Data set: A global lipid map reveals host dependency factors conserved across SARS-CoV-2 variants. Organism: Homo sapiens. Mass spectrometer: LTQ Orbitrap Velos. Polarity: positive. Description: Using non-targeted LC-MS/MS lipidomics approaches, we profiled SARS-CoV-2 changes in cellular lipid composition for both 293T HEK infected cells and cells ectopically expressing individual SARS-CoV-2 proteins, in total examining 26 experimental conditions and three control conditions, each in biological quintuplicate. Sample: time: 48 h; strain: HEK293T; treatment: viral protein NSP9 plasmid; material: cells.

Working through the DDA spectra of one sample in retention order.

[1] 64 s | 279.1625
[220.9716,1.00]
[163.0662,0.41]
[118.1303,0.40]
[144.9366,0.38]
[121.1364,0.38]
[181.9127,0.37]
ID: Not annotated.

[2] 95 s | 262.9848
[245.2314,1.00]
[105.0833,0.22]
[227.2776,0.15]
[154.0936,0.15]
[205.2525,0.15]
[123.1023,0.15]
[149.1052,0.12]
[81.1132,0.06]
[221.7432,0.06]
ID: No annotation.

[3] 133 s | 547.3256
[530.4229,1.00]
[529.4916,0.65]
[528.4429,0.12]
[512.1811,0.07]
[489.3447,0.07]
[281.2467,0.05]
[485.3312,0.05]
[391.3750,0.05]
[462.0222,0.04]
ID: Not annotated.
